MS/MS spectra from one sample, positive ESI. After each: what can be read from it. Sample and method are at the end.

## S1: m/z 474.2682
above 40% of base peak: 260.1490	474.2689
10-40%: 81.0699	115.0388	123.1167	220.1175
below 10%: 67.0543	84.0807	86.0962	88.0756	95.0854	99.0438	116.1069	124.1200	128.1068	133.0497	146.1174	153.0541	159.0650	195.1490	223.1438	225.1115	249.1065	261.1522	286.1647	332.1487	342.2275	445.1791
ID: Ion C23H40NO9+, likely [M+H]+ of C23H39NO9; structure open. Likely class: Carboxylic acids and derivatives. Observed at 3.7 min.
Annotated peaks: 81.0699 C6H9+ | 84.0807 C5H10N+ | 115.0388 C5H7O3+ | 116.1069 C6H14NO+ | 123.1167 C9H15+ | 128.1068 C7H14NO+ | 146.1174 C7H16NO2+ | 159.0650 C7H11O4+ | 220.1175 C9H18NO5+ | 260.1490 C12H22NO5+ | 286.1647 C14H24NO5+ | 474.2689 C23H40NO9+ precursor
Possible structures for C23H39NO9 [M+H]+ (probability): COC(=O)CCC(=O)OCCOCCN1C(C)(C)CC(OC(=O)CCC(=O)OC)CC1(C)C (in silico) (0.22) | something else (0.78)

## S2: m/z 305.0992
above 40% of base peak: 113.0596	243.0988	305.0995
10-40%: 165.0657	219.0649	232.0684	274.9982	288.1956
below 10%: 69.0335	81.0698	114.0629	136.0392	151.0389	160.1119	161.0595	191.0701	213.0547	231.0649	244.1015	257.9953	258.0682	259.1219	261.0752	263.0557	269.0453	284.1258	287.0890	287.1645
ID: Ion C14H18NaO6+, likely [M+Na]+ of C14H18O6; structure open. Observed at 3.6 min.
Annotated peaks: 113.0596 C6H9O2+ | 151.0389 C8H7O3+ | 161.0595 C10H9O2+ | 191.0701 C11H11O3+ | 213.0547 C13H9O3+ (loss of CH9NaO3) | 219.0649 C12H11O4+ (loss of C2H7NaO2) | 243.0988 C13H16NaO3+ (loss of CH2O3) | 305.0995 C14H18NaO6+ precursor

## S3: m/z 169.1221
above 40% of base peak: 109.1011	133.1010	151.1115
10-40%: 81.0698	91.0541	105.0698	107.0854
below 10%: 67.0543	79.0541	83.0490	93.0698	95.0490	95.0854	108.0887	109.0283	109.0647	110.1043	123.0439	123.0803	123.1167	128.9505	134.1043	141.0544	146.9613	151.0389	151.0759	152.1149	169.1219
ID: Ion formula C10H17O2+; adduct and structure open. Likely class: Lactones. Observed at 3.6 min.
Annotated peaks: 67.0543 C5H7+ | 79.0541 C6H7+ (loss of C4H10O2) | 81.0698 C6H9+ (loss of C4H8O2) | 91.0541 C7H7+ (loss of C3H10O2) | 93.0698 C7H9+ (loss of C3H8O2) | 105.0698 C8H9+ (loss of C2H8O2) | 107.0854 C8H11+ (loss of C2H6O2) | 109.1011 C8H13+ (loss of C2H4O2) | 123.0803 C8H11O+ (loss of C2H6O) | 123.1167 C9H15+ (loss of CH2O2) | 133.1010 C10H13+ (loss of 2 H2O) | 151.1115 C10H15O+ (loss of H2O) | 169.1219 C10H17O2+ precursor

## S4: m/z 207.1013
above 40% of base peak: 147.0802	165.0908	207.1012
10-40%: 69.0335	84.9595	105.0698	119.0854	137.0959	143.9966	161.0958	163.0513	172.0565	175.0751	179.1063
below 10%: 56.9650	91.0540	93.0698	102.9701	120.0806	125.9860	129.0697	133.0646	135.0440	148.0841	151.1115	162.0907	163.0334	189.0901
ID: Ion formula C12H15O3+; adduct and structure open. Observed at 3.7 min.
Annotated peaks: 69.0335 C4H5O+ | 91.0540 C7H7+ | 93.0698 C7H9+ | 105.0698 C8H9+ | 119.0854 C9H11+ (loss of C3H4O3) | 129.0697 C10H9+ (loss of C2H6O3) | 133.0646 C9H9O+ (loss of C3H6O2) | 135.0440 C8H7O2+ (loss of C4H8O) | 137.0959 C9H13O+ (loss of C3H2O2) | 147.0802 C10H11O+ (loss of C2H4O2) | 151.1115 C10H15O+ (loss of C2O2) | 161.0958 C11H13O+ (loss of CH2O2) | 165.0908 C10H13O2+ (loss of C2H2O) | 175.0751 C11H11O2+ (loss of CH4O) | 179.1063 C11H15O2+ (loss of CO) | 189.0901 C12H13O2+ (loss of H2O) | 207.1012 C12H15O3+ precursor

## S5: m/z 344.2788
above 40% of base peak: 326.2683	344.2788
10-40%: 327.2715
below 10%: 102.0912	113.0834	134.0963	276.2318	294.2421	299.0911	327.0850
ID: Ion formula C19H38NO4+; adduct and structure open. Observed at 3.7 min.
Annotated peaks: 326.2683 C19H36NO3+ (loss of H2O) | 344.2788 C19H38NO4+ precursor

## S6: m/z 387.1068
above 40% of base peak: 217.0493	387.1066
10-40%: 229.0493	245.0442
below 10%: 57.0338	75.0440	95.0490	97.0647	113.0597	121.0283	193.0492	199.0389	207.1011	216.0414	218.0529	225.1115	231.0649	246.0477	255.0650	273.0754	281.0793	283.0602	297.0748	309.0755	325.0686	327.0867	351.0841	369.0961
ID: Ion formula C20H19O8+; adduct and structure open. Observed at 3.7 min.
Annotated peaks: 75.0440 C3H7O2+ | 95.0490 C6H7O+ | 121.0283 C7H5O2+ | 199.0389 C12H7O3+ | 207.1011 C12H15O3+ | 217.0493 C12H9O4+ | 229.0493 C13H9O4+ | 231.0649 C13H11O4+ | 245.0442 C13H9O5+ | 255.0650 C15H11O4+ | 273.0754 C15H13O5+ | 369.0961 C20H17O7+ (loss of H2O) | 387.1066 C20H19O8+ precursor

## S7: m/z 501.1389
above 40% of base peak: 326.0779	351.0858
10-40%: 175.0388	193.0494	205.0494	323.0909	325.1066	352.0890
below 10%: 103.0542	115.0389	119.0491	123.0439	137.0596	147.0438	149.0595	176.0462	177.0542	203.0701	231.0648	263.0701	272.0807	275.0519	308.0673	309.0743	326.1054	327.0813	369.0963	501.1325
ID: Ion formula C25H25O11+; adduct and structure open. Observed at 3.7 min.
Annotated peaks: 147.0438 C9H7O2+ | 175.0388 C10H7O3+ | 193.0494 C10H9O4+ | 205.0494 C11H9O4+ | 309.0743 C18H13O5+ | 323.0909 C19H15O5+ | 325.1066 C19H17O5+ | 326.0779 C18H14O6+• | 351.0858 C20H15O6+ | 369.0963 C20H17O7+ | 501.1325 C25H25O11+ precursor

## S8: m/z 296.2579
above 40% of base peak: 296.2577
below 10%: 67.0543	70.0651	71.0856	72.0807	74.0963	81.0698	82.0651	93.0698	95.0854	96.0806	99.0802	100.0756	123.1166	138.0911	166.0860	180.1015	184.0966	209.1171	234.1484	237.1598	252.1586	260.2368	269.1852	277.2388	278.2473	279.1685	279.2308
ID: Ion formula C18H34NO2+; adduct and structure open. Observed at 3.7 min.
Annotated peaks: 67.0543 C5H7+ | 70.0651 C4H8N+ | 71.0856 C5H11+ | 72.0807 C4H10N+ | 74.0963 C4H12N+ | 81.0698 C6H9+ | 82.0651 C5H8N+ | 93.0698 C7H9+ | 95.0854 C7H11+ | 96.0806 C6H10N+ | 99.0802 C6H11O+ | 100.0756 C5H10NO+ | 123.1166 C9H15+ | 138.0911 C8H12NO+ | 260.2368 C18H30N+ (loss of 2 H2O) | 277.2388 C18H31NO+• | 278.2473 C18H32NO+ (loss of H2O) | 279.2308 C18H31O2+ (loss of NH3) | 296.2577 C18H34NO2+ precursor

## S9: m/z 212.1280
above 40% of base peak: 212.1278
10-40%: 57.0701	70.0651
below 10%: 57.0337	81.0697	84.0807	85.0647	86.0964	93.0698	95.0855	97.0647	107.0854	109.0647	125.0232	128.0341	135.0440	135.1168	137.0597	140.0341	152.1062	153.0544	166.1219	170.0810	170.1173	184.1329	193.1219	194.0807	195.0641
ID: Ion formula C11H18NO3+; adduct and structure open. Observed at 3.6 min.
Annotated peaks: 57.0337 C3H5O+ | 57.0701 C4H9+ | 70.0651 C4H8N+ | 81.0697 C6H9+ | 84.0807 C5H10N+ | 85.0647 C5H9O+ | 86.0964 C5H12N+ | 93.0698 C7H9+ | 95.0855 C7H11+ | 97.0647 C6H9O+ | 107.0854 C8H11+ | 109.0647 C7H9O+ | 125.0232 C6H5O3+ (loss of C5H13N) | 128.0341 C5H6NO3+ (loss of C6H12) | 135.0440 C8H7O2+ (loss of C3H11NO) | 135.1168 C10H15+ (loss of CH3NO3) | 137.0597 C8H9O2+ (loss of C3H9NO) | 140.0341 C6H6NO3+ (loss of C5H12) | 152.1062 C9H14NO+ (loss of C2H4O2) | 153.0544 C8H9O3+ (loss of C3H9N) | 166.1219 C10H16NO+ (loss of CH2O2) | 170.0810 C8H12NO3+ (loss of C3H6) | 170.1173 C9H16NO2+ (loss of C2H2O) | 184.1329 C10H18NO2+ (loss of CO) | 212.1278 C11H18NO3+ precursor

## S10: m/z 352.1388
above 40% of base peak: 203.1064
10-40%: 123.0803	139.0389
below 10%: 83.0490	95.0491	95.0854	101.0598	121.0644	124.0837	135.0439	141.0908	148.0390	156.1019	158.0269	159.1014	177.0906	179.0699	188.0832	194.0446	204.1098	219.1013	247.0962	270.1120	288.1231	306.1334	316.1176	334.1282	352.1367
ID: Best ion formula, uncertain: C17H22NO7+. Observed at 3.7 min.
Annotated peaks: 83.0490 C5H7O+ | 123.0803 C8H11O+ | 139.0389 C7H7O3+ | 148.0390 C8H6NO2+ | 177.0906 C11H13O2+ | 194.0446 C9H8NO4+ | 203.1064 C13H15O2+ | 247.0962 C14H15O4+ | 306.1334 C16H20NO5+ (loss of CH2O2) | 352.1367 C17H22NO7+ precursor

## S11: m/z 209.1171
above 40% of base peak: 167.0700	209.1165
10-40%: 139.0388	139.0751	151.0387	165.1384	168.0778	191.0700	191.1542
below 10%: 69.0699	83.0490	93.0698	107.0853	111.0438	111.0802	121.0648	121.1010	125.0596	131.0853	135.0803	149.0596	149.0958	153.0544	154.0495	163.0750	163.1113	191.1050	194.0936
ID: Ion formula C12H17O3+; adduct and structure open. Likely class: Pyrans. Observed at 3.5 min.
Annotated peaks: 69.0699 C5H9+ | 83.0490 C5H7O+ | 93.0698 C7H9+ | 107.0853 C8H11+ | 111.0438 C6H7O2+ (loss of C6H10O) | 111.0802 C7H11O+ (loss of C5H6O2) | 121.0648 C8H9O+ (loss of C4H8O2) | 125.0596 C7H9O2+ (loss of C5H8O) | 131.0853 C10H11+ (loss of C2H6O3) | 135.0803 C9H11O+ (loss of C3H6O2) | 139.0388 C7H7O3+ (loss of C5H10) | 139.0751 C8H11O2+ (loss of C4H6O) | 149.0596 C9H9O2+ (loss of C3H8O) | 149.0958 C10H13O+ (loss of C2H4O2) | 151.0387 C8H7O3+ (loss of C4H10) | 153.0544 C8H9O3+ (loss of C4H8) | 163.0750 C10H11O2+ (loss of C2H6O) | 163.1113 C11H15O+ (loss of CH2O2) | 167.0700 C9H11O3+ (loss of C3H6) | 168.0778 C9H12O3+• | 194.0936 C11H14O3+• | 209.1165 C12H17O3+ precursor

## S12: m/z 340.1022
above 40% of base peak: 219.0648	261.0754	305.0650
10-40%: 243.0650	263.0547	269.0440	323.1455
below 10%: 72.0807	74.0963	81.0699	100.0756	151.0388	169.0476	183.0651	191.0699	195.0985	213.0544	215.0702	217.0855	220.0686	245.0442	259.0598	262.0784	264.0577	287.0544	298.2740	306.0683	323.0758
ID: Ion formula C15H18NO8+; adduct and structure open. Observed at 3.6 min.
Annotated peaks: 151.0388 C8H7O3+ | 191.0699 C11H11O3+ | 213.0544 C13H9O3+ | 217.0855 C13H13O3+ | 219.0648 C12H11O4+ | 243.0650 C14H11O4+ (loss of CH7NO4) | 245.0442 C13H9O5+ (loss of C2H9NO3) | 261.0754 C14H13O5+ (loss of CH5NO3) | 263.0547 C13H11O6+ (loss of C2H7NO2) | 269.0440 C15H9O5+ (loss of H9NO3) | 287.0544 C15H11O6+ (loss of 2 H2O + NH3) | 305.0650 C15H13O7+ (loss of H2O + NH3) | 323.0758 C15H15O8+ (loss of NH3)

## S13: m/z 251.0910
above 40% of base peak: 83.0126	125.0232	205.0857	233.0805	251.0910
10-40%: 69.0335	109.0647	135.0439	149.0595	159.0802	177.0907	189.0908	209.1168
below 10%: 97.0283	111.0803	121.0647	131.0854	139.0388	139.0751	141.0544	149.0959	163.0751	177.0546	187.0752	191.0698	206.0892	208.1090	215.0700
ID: Ion C13H15O5+, likely [M+H]+ of C13H14O5; structure open. Observed at 3.6 min.
Annotated peaks: 69.0335 C4H5O+ | 83.0126 C4H3O2+ | 109.0647 C7H9O+ | 111.0803 C7H11O+ | 121.0647 C8H9O+ | 125.0232 C6H5O3+ | 131.0854 C10H11+ | 135.0439 C8H7O2+ | 141.0544 C7H9O3+ | 149.0595 C9H9O2+ | 149.0959 C10H13O+ | 159.0802 C11H11O+ (loss of C2H4O4) | 163.0751 C10H11O2+ (loss of C3H4O3) | 177.0546 C10H9O3+ (loss of C3H6O2) | 177.0907 C11H13O2+ (loss of C2H2O3) | 189.0908 C12H13O2+ (loss of CH2O3) | 191.0698 C11H11O3+ (loss of C2H4O2) | 205.0857 C12H13O3+ (loss of CH2O2) | 215.0700 C13H11O3+ (loss of 2 H2O) | 233.0805 C13H13O4+ (loss of H2O) | 251.0910 C13H15O5+ precursor

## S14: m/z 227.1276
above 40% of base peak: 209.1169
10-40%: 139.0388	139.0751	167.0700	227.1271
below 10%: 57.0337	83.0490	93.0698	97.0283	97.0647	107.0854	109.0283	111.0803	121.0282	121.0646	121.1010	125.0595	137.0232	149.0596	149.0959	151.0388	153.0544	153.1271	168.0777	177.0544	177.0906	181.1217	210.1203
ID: Ion C12H19O4+, likely [M+H]+ of C12H18O4; structure open. Likely class: Pyrans. Observed at 3.5 min.
Annotated peaks: 57.0337 C3H5O+ | 83.0490 C5H7O+ | 109.0283 C6H5O2+ | 121.0282 C7H5O2+ | 139.0388 C7H7O3+ (loss of C5H12O) | 139.0751 C8H11O2+ (loss of C4H8O2) | 167.0700 C9H11O3+ (loss of C3H8O) | 209.1169 C12H17O3+ (loss of H2O) | 227.1271 C12H19O4+ precursor
Possible structures for C12H18O4 [M+H]+ (probability): Scopupyrone, COc1cc(C(C)CC(C)O)oc(=O)c1C (0.31) | something else (0.69)

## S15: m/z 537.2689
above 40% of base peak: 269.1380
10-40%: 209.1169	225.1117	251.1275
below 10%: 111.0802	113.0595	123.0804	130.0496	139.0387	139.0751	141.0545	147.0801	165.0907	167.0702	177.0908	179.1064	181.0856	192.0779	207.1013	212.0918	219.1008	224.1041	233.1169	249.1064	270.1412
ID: Ion formula C28H41O10+; adduct and structure open. Likely class: Pyrans. Observed at 3.6 min.
Annotated peaks: 141.0545 C7H9O3+ | 207.1013 C12H15O3+ | 209.1169 C12H17O3+ | 225.1117 C12H17O4+ | 251.1275 C14H19O4+ | 269.1380 C14H21O5+

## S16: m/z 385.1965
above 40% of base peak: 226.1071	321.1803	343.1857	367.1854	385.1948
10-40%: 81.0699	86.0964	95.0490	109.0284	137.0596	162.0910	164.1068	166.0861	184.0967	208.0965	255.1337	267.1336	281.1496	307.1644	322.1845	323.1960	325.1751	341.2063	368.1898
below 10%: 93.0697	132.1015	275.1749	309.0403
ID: Ion C18H29N2O7+, likely [M+H]+ of C18H28N2O7; structure open. Likely class: Carboxylic acids and derivatives. Observed at 3.6 min.
Annotated peaks: 81.0699 C6H9+ | 86.0964 C5H12N+ | 93.0697 C7H9+ | 95.0490 C6H7O+ | 109.0284 C6H5O2+ | 132.1015 C6H14NO2+ | 137.0596 C8H9O2+ | 162.0910 C10H12NO+ | 164.1068 C10H14NO+ | 166.0861 C9H12NO2+ | 184.0967 C9H14NO3+ | 208.0965 C11H14NO3+ | 226.1071 C11H16NO4+ | 255.1337 C12H19N2O4+ | 267.1336 C13H19N2O4+ | 275.1749 C16H23N2O2+ | 281.1496 C14H21N2O4+ | 307.1644 C16H23N2O4+ (loss of C2H6O3) | 321.1803 C17H25N2O4+ (loss of CH2O2 + H2O) | 323.1960 C17H27N2O4+ (loss of CH2O3) | 325.1751 C16H25N2O5+ (loss of C2H4O2) | 341.2063 C17H29N2O5+ (loss of CO2) | 343.1857 C16H27N2O6+ (loss of C2H2O) | 367.1854 C18H27N2O6+ (loss of H2O) | 385.1948 C18H29N2O7+ precursor

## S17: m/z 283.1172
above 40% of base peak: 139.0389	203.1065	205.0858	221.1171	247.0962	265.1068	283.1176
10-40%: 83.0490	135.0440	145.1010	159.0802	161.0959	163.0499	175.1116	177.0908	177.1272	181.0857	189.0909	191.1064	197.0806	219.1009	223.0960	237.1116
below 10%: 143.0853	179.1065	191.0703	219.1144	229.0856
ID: Ion C14H19O6+, likely [M+H]+ of C14H18O6; structure open. Observed at 3.6 min.
Annotated peaks: 83.0490 C5H7O+ | 135.0440 C8H7O2+ | 139.0389 C7H7O3+ | 143.0853 C11H11+ | 145.1010 C11H13+ | 159.0802 C11H11O+ | 161.0959 C11H13O+ | 175.1116 C12H15O+ | 177.0908 C11H13O2+ | 177.1272 C12H17O+ | 179.1065 C11H15O2+ | 181.0857 C10H13O3+ | 189.0909 C12H13O2+ (loss of C2H6O4) | 191.0703 C11H11O3+ (loss of C3H8O3) | 191.1064 C12H15O2+ (loss of C2H4O4) | 197.0806 C10H13O4+ (loss of C4H6O2) | 203.1065 C13H15O2+ (loss of CH4O4) | 205.0858 C12H13O3+ (loss of C2H6O3) | 219.1009 C13H15O3+ (loss of CH2O2 + H2O) | 221.1171 C13H17O3+ (loss of CH2O3) | 223.0960 C12H15O4+ (loss of C2H4O2) | 229.0856 C14H13O3+ (loss of 3 H2O) | 237.1116 C13H17O4+ (loss of CH2O2) | 247.0962 C14H15O4+ (loss of 2 H2O) | 265.1068 C14H17O5+ (loss of H2O) | 283.1176 C14H19O6+ precursor

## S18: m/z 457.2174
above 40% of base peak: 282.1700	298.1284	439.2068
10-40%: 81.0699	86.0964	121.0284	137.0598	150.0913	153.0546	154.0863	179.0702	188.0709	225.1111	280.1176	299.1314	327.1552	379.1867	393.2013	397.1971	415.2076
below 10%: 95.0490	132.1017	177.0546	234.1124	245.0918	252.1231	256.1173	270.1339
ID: Ion C21H33N2O9+, likely [M+H]+ of C21H32N2O9; structure open. Likely class: Carboxylic acids and derivatives. Observed at 3.7 min.
Annotated peaks: 81.0699 C6H9+ | 86.0964 C5H12N+ | 95.0490 C6H7O+ | 121.0284 C7H5O2+ | 132.1017 C6H14NO2+ | 137.0598 C8H9O2+ | 150.0913 C9H12NO+ | 153.0546 C8H9O3+ | 154.0863 C8H12NO2+ | 177.0546 C10H9O3+ | 179.0702 C10H11O3+ | 188.0709 C11H10NO2+ | 225.1111 C12H17O4+ | 234.1124 C13H16NO3+ | 245.0918 C13H13N2O3+ | 252.1231 C13H18NO4+ | 256.1173 C12H18NO5+ | 270.1339 C13H20NO5+ | 280.1176 C14H18NO5+ | 282.1700 C15H24NO4+ | 298.1284 C14H20NO6+ | 327.1552 C15H23N2O6+ | 379.1867 C19H27N2O6+ (loss of C2H6O3) | 393.2013 C20H29N2O6+ (loss of CH2O2 + H2O) | 397.1971 C19H29N2O7+ (loss of C2H4O2) | 415.2076 C19H31N2O8+ (loss of C2H2O) | 439.2068 C21H31N2O8+ (loss of H2O)

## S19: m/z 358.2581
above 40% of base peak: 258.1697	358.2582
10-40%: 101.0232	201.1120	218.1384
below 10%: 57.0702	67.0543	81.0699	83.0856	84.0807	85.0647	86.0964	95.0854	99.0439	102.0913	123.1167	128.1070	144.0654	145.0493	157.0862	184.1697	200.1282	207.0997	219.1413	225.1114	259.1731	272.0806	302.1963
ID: Ion C19H36NO5+, likely [M+H]+ of C19H35NO5; structure open. Observed at 3.7 min.
Annotated peaks: 84.0807 C5H10N+ | 85.0647 C5H9O+ | 101.0232 C4H5O3+ | 102.0913 C5H12NO+ | 123.1167 C9H15+ | 145.0493 C6H9O4+ | 184.1697 C11H22NO+ | 201.1120 C10H17O4+ | 218.1384 C10H20NO4+ | 258.1697 C13H24NO4+ | 358.2582 C19H36NO5+ precursor
Possible structures for C19H35NO5 [M+H]+ (probability): CCCCOC(=O)CCC(=O)OCCN1C(C)(C)CC(O)CC1(C)C (in silico) (0.20) | CC(C)COC(=O)CCC(=O)OCCN1C(C)(C)CC(O)CC1(C)C (in silico) (0.03) | something else (0.77)

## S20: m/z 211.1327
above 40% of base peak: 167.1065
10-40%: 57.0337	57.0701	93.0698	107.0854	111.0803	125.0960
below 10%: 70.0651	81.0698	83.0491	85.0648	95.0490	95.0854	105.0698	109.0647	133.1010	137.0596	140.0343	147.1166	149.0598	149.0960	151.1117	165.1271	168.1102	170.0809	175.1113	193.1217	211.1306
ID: Ion formula C12H19O3+; adduct and structure open. Observed at 3.7 min.
Annotated peaks: 57.0337 C3H5O+ | 57.0701 C4H9+ | 85.0648 C5H9O+ | 93.0698 C7H9+ | 95.0490 C6H7O+ | 107.0854 C8H11+ | 109.0647 C7H9O+ | 111.0803 C7H11O+ | 125.0960 C8H13O+ (loss of C4H6O2) | 133.1010 C10H13+ (loss of C2H6O3) | 137.0596 C8H9O2+ (loss of C4H10O) | 149.0598 C9H9O2+ (loss of C3H10O) | 149.0960 C10H13O+ (loss of C2H6O2) | 151.1117 C10H15O+ (loss of C2H4O2) | 167.1065 C10H15O2+ (loss of C2H4O) | 193.1217 C12H17O2+ (loss of H2O) | 211.1306 C12H19O3+ precursor

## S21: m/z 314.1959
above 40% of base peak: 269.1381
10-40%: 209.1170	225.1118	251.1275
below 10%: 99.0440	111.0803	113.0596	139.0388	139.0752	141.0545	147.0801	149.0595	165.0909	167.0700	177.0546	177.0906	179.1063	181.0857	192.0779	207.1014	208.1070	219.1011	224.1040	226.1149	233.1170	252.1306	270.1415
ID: Ion formula C16H28NO5+; adduct and structure open. Observed at 3.6 min.
Annotated peaks: 209.1170 C12H17O3+ | 225.1118 C12H17O4+ (loss of C4H11NO) | 251.1275 C14H19O4+ (loss of C2H9NO) | 269.1381 C14H21O5+ (loss of C2H7N)

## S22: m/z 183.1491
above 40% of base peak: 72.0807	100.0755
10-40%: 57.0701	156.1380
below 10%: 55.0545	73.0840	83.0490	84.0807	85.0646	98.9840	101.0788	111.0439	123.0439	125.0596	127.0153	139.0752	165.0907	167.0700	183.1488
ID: Ion formula C10H19N2O+; adduct and structure open. Observed at 3.5 min.
Annotated peaks: 57.0701 C4H9+ | 72.0807 C4H10N+ | 83.0490 C5H7O+ | 100.0755 C5H10NO+ (loss of C5H9N) | 156.1380 C9H18NO+ (loss of HCN) | 183.1488 C10H19N2O+ precursor

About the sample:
Source: Alternaria
MS platform: Q Exactive
Sample metadata: method: C18 reverse phase, positive ESI, Q Exactive; material: fungal culture extract; extract: ethyl acetate; time: 3 weeks
Data set: Chemical and Genetic Fungal Diversity
